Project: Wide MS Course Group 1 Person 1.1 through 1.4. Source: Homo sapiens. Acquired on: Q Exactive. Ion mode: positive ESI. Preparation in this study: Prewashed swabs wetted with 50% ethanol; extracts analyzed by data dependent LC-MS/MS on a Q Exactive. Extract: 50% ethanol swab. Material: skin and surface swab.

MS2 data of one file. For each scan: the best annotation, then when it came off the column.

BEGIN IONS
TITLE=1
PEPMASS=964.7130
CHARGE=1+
89.0602 999 C4H9O2+
133.0859 529 C6H13O3+
87.0445 180 C4H7O2+
177.1119 170 C8H17O4+
85.1017 158 C6H13+
117.0912 126 C6H13O2+
97.1015 65 C7H13+
131.0703 45 C6H11O3+
83.0860 45 C6H11+
90.0635 40
END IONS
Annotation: C48H102NO17+; most likely C48H98O17 as [M+NH4]+. No structure assigned. Retention 5.93 min.
Possible structures for C48H98O17 [M+NH4]+ (probability): CCCCCCCCCCCCCCCCOCCOCCOCCOCCOCCOCCOCCOCCOCCOCCOCCOCCOCCOCCOCCOCCO (0.30); none of these (0.70)

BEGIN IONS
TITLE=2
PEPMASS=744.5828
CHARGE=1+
89.0602 999 C4H9O2+
133.0859 587 C6H13O3+
230.2475 298 C14H32NO+
177.1120 194 C8H17O4+
85.1016 174 C6H13+
117.0911 102 C6H13O2+
87.0445 102 C4H7O2+
97.1015 74 C7H13+
83.0860 53 C6H11+
313.3089 46 C20H41O2+
END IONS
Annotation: Ion formula C38H82NO12+; adduct and structure open. Retention 5.99 min.

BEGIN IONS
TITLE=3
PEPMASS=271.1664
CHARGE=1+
271.1664 999 precursor
230.1398 479 C12H16N5+ loss of C2H3N
240.2319 420
124.0870 359 C6H10N3+ loss of C8H9N3
148.0867 343 C8H10N3+ loss of C6H9N3
189.1132 249 C10H13N4+ loss of C4H6N2
213.1131 165 C12H13N4+ loss of C2H6N2
254.1394 151 C14H16N5+ loss of NH3
231.1269 127
230.2473 102
END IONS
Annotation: Ion formula C14H19N6+; adduct and structure open. This ion alone may not settle the call. Retention 7.81 min.

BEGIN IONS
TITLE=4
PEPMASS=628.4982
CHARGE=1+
89.0601 999 C4H9O2+
133.0858 543 C6H13O3+
177.1120 192 C8H17O4+
85.1016 170 C6H13+
117.0911 84 C6H13O2+
611.4732 82 C32H67O10+ loss of NH3
502.3775 77
503.3810 71
97.1015 70 C7H13+
87.0445 70 C4H7O2+
END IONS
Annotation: Ion formula C32H70NO10+; adduct and structure open. Retention 6.06 min.

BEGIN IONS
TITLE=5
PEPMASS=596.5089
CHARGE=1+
89.0601 999
133.0858 588
177.1118 178
85.1016 173 C6H13+
579.4824 96 C32H67O8+ loss of NH3
327.2007 85 C14H31O8+
97.1015 73 C7H13+
117.0911 49 C6H13O2+
87.0445 48 C4H7O2+
341.3403 44
END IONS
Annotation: C32H70NO8+; most likely C32H66O8 as [M+NH4]+. No structure assigned. Retention 6.31 min.
Possible structures for C32H66O8 [M+NH4]+ (probability): CCCCCCCCCCCCCCCCCCOCCOCCOCCOCCOCCOCCOCCO (0.51); none of these (0.49)

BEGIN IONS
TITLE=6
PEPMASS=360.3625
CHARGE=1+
360.3618 999 precursor
91.0547 389 C7H7+
119.0856 349 C9H11+
268.2994 194 C18H38N+ loss of C7H8
240.2688 60 C16H34N+ loss of C9H12
120.0906 46
163.0771 41
92.0588 39
269.3062 36
END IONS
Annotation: Ion formula C25H46N+; adduct and structure open. Retention 7.42 min.

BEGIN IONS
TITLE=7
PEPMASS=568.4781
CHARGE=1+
89.0601 999
133.0859 597
177.1119 192
85.1016 166 C6H13+
551.4506 98 C30H63O8+ loss of NH3
327.2007 88 C14H31O8+
97.1015 72 C7H13+
117.0911 70 C6H13O2+
83.0860 50 C6H11+
313.3093 48
END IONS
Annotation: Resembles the [M+NH4]+ spectrum of Polidocanol (CCCCCCCCCCCCOCCOCCOCCOCCOCCOCCOCCOCCOCCO, m/z 600.4681); the precursor differs by -O2. That gives C30H62O8 ([M+NH4]+). The formula is firmer than the structure. Retention 5.99 min.

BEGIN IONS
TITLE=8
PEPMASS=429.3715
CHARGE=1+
429.3719 999 precursor
81.0704 121 C6H9+
95.0859 112 C7H11+
411.3612 101 C29H47O+ loss of H2O
175.1120 65 C12H15O+
393.3512 51 C29H45+ loss of 2 H2O
107.0858 46 C8H11+
109.1012 41 C8H13+
147.1170 41 C11H15+
412.3665 40
END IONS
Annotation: C29H49O2+; most likely C29H48O2 as [M+H]+. No structure assigned. Likely class: Steroids and steroid derivatives. Retention 6.40 min.
Possible structures for C29H48O2 [M+H]+ (probability): CCC(CCC(C)C1CCC2C3C(=O)C=C4CC(O)CCC4(C)C3CCC12C)C(C)C (0.46); Stigmastane-3,6-dione, CCC(CCC(C)C1CCC2C3CC(=O)C4CC(=O)CCC4(C)C3CCC12C)C(C)C (0.08); CCC(CCC(C)C1CCC2C3C(C=O)=C4CC(O)CCC4(C)C3CCC12C)C(C)C (0.04); CCC(CCC(C)C1CCC2C3C(=O)C(=O)C4CCCCC4(C)C3CCC12C)C(C)C (0.03); none of these (0.39)
